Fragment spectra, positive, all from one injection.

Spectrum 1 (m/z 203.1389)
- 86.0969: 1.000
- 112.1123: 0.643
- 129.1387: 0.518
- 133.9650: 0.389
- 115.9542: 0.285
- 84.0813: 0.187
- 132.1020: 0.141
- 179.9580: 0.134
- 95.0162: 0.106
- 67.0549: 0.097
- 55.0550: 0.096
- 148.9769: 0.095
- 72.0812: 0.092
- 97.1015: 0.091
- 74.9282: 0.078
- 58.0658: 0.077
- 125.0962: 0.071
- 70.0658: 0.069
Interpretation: Composition C9H19N2O3+; not identified further. Likely class: Carboxylic acids and derivatives. RT = 2.0 min.
Annotated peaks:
  55.0550 = C4H7+
  58.0658 = C3H8N+
  67.0549 = C5H7+
  70.0658 = C4H8N+
  72.0812 = C4H10N+
  84.0813 = C5H10N+
  86.0969 = C5H12N+
  97.1015 = C7H13+
  112.1123 = C7H14N+ (C2H5NO3 lost)
  125.0962 = C8H13O+ (CH6N2O2 lost)
  129.1387 = C7H17N2+ (C2H2O3 lost)
  132.1020 = C6H14NO2+ (C3H5NO lost)

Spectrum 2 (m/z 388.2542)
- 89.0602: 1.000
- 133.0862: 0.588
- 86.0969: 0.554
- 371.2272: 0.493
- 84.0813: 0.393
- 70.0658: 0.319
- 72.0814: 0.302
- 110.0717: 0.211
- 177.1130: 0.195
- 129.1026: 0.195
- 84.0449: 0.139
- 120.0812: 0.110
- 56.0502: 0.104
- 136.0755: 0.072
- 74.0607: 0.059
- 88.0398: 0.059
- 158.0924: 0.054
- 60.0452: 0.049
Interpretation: Composition C16H38NO9+; not identified further. Likely class: Organooxygen compounds. RT = 2.2 min.
Annotated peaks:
  89.0602 = C4H9O2+
  133.0862 = C6H13O3+
  177.1130 = C8H17O4+
  371.2272 = C16H35O9+ (NH3 lost)

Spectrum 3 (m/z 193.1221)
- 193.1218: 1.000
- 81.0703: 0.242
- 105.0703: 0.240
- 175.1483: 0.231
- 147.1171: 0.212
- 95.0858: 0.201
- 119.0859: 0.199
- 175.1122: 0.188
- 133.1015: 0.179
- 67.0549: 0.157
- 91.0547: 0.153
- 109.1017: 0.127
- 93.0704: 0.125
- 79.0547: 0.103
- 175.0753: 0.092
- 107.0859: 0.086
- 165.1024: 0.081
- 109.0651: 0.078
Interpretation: Composition C12H17O2+; not identified further. RT = 2.7 min.
Annotated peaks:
  67.0549 = C5H7+
  79.0547 = C6H7+
  81.0703 = C6H9+
  91.0547 = C7H7+
  93.0704 = C7H9+
  95.0858 = C7H11+ (C5H6O2 lost)
  105.0703 = C8H9+ (C4H8O2 lost)
  107.0859 = C8H11+ (C4H6O2 lost)
  109.0651 = C7H9O+ (C5H8O lost)
  109.1017 = C8H13+ (C4H4O2 lost)
  119.0859 = C9H11+ (C3H6O2 lost)
  133.1015 = C10H13+ (C2H4O2 lost)
  147.1171 = C11H15+ (CH2O2 lost)
  175.1122 = C12H15O+ (H2O lost)
  193.1218 = C12H17O2+ (precursor)

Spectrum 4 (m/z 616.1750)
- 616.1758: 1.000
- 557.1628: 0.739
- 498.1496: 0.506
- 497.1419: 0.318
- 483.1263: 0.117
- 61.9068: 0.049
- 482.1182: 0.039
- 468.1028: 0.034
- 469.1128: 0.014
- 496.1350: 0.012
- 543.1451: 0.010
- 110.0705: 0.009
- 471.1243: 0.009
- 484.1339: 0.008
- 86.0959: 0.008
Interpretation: Unassigned. RT = 2.8 min

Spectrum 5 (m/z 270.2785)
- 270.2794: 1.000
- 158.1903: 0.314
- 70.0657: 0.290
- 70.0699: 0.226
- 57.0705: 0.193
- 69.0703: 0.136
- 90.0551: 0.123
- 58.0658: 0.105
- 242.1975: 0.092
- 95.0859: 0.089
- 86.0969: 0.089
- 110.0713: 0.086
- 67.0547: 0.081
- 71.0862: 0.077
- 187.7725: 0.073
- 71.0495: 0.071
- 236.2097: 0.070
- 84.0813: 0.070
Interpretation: Composition C17H36NO+; not identified further. RT = 2.8 min.
Annotated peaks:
  57.0705 = C4H9+
  58.0658 = C3H8N+
  67.0547 = C5H7+
  69.0703 = C5H9+
  70.0657 = C4H8N+
  71.0495 = C4H7O+
  71.0862 = C5H11+
  84.0813 = C5H10N+
  86.0969 = C5H12N+
  95.0859 = C7H11+
  158.1903 = C10H24N+
  270.2794 = C17H36NO+ (precursor)

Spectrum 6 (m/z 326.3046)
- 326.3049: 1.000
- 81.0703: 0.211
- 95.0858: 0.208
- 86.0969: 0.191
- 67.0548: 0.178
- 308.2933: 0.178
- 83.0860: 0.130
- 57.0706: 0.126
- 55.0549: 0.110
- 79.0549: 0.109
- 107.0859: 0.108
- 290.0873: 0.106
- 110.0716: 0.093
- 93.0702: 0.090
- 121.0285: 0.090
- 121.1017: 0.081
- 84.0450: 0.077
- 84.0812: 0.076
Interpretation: Composition C20H40NO2+; not identified further. RT = 2.8 min.
Annotated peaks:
  55.0549 = C4H7+
  57.0706 = C4H9+
  67.0548 = C5H7+
  79.0549 = C6H7+
  81.0703 = C6H9+
  83.0860 = C6H11+
  84.0450 = C4H6NO+
  84.0812 = C5H10N+
  86.0969 = C5H12N+
  93.0702 = C7H9+
  95.0858 = C7H11+
  107.0859 = C8H11+
  121.1017 = C9H13+
  326.3049 = C20H40NO2+ (precursor)

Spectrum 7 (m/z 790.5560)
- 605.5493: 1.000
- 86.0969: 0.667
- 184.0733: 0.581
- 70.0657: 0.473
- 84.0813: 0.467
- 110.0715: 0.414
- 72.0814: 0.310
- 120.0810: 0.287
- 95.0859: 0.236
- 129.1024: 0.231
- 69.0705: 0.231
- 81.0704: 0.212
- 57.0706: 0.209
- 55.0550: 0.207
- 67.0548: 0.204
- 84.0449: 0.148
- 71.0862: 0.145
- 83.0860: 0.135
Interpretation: Fragments are those of a phosphatidylserine. Mass fits PS 36:1, C42H80NO10P, as [M+H]+. RT = 2.9 min.
Annotated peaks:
  55.0550 = C4H7+
  57.0706 = C4H9+
  67.0548 = C5H7+
  69.0705 = C5H9+
  70.0657 = C4H8N+
  71.0862 = C5H11+
  72.0814 = C4H10N+
  81.0704 = C6H9+
  83.0860 = C6H11+
  84.0449 = C4H6NO+
  84.0813 = C5H10N+
  95.0859 = C7H11+
  120.0810 = C8H10N+

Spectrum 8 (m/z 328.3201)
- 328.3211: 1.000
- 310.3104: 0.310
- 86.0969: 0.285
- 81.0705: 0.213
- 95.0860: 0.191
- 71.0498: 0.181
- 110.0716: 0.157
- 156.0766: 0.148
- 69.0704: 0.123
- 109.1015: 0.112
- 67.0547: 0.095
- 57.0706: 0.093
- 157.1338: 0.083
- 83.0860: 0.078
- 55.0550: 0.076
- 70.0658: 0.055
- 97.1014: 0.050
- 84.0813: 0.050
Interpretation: Composition C20H42NO2+; not identified further. RT = 2.9 min.
Structure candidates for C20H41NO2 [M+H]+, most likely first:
  6-(13-hydroxytetradecyl)-2-methylpiperidin-3-ol, CC(O)CCCCCCCCCCCCC1CCC(O)C(C)N1, p=0.20
  not listed, p=0.80
Annotated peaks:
  55.0550 = C4H7+
  57.0706 = C4H9+
  67.0547 = C5H7+
  69.0704 = C5H9+
  70.0658 = C4H8N+
  71.0498 = C4H7O+
  81.0705 = C6H9+
  83.0860 = C6H11+
  84.0813 = C5H10N+
  86.0969 = C5H12N+
  95.0860 = C7H11+
  97.1014 = C7H13+
  109.1015 = C8H13+
  310.3104 = C20H40NO+ (H2O lost)
  328.3211 = C20H42NO2+ (precursor)

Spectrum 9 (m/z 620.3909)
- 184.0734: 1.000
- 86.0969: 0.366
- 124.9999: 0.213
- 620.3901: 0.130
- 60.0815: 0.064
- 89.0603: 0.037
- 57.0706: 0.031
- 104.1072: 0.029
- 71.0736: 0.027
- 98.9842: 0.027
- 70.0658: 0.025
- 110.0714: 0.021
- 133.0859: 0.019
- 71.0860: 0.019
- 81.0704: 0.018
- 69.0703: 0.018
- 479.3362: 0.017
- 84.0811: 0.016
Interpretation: Composition C31H59NO9P+; not identified further. Likely class: Glycerophospholipids. RT = 3.0 min.
Annotated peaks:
  60.0815 = C3H10N+
  86.0969 = C5H12N+
  124.9999 = C2H6O4P+
  184.0734 = C5H15NO4P+
  620.3901 = C31H59NO9P+ (precursor)

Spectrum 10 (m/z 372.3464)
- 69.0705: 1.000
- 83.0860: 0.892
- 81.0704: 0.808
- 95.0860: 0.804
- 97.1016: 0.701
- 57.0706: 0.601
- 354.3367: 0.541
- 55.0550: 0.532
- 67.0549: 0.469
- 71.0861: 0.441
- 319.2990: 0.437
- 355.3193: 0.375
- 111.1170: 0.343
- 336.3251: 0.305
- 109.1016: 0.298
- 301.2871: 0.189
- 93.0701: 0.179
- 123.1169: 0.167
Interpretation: Level 3: related to FA 22:1 amide, with +H2O2 (+34.0055 Da). Ion C22H46NO3+, neutral C22H45NO3. The link is tentative. RT = 3.0 min.
Annotated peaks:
  55.0550 = C4H7+
  57.0706 = C4H9+
  67.0549 = C5H7+
  69.0705 = C5H9+
  71.0861 = C5H11+
  81.0704 = C6H9+
  83.0860 = C6H11+
  93.0701 = C7H9+
  95.0860 = C7H11+
  97.1016 = C7H13+
  109.1016 = C8H13+
  111.1170 = C8H15+
  123.1169 = C9H15+

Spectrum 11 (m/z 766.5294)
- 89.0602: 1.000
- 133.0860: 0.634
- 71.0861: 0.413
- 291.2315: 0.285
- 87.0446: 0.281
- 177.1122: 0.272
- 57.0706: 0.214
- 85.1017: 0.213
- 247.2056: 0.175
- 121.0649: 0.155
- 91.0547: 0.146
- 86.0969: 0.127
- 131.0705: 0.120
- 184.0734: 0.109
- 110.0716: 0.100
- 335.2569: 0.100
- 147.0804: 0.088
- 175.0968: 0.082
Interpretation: Composition C39H76NO13+; not identified further. RT = 3.0 min.
Annotated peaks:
  57.0706 = C4H9+
  71.0861 = C5H11+
  85.1017 = C6H13+
  87.0446 = C4H7O2+
  89.0602 = C4H9O2+
  91.0547 = C7H7+
  121.0649 = C8H9O+
  131.0705 = C6H11O3+
  133.0860 = C6H13O3+
  147.0804 = C10H11O+
  175.0968 = C8H15O4+
  177.1122 = C8H17O4+
  184.0734 = C9H12O4+•
  247.2056 = C17H27O+
  291.2315 = C19H31O2+

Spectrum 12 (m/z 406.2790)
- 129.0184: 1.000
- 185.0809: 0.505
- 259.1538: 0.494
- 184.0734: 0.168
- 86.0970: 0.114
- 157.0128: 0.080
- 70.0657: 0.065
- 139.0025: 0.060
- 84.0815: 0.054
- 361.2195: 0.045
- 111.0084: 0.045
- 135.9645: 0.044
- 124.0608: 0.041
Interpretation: Likely formula C20H36O7 ([M+NH4]+, ion C20H40NO7+). RT = 3.0 min.
Structure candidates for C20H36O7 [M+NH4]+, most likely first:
  CCCCCCOC(=O)C(O)(CC(=O)OCCCC)CC(=O)OCCCC, p=0.28
  CCCCCCOC(=O)CC(O)(CC(=O)OCCCC)C(=O)OCCCC (in silico), p=0.15
  tributyl 2-ethoxypropane-1,2,3-tricarboxylate, CCCCOC(=O)CC(CC(=O)OCCCC)(OCC)C(=O)OCCCC, p=0.04
  not listed, p=0.53
Annotated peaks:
  111.0084 = C5H3O3+
  129.0184 = C5H5O4+
  157.0128 = C6H5O5+
  184.0734 = C9H12O4+•
  185.0809 = C9H13O4+
  259.1538 = C13H23O5+

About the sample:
Instrument: Q Exactive Plus
Sample metadata: run type: blank; method: C8 column, positive mode, Q Exactive Plus
Title: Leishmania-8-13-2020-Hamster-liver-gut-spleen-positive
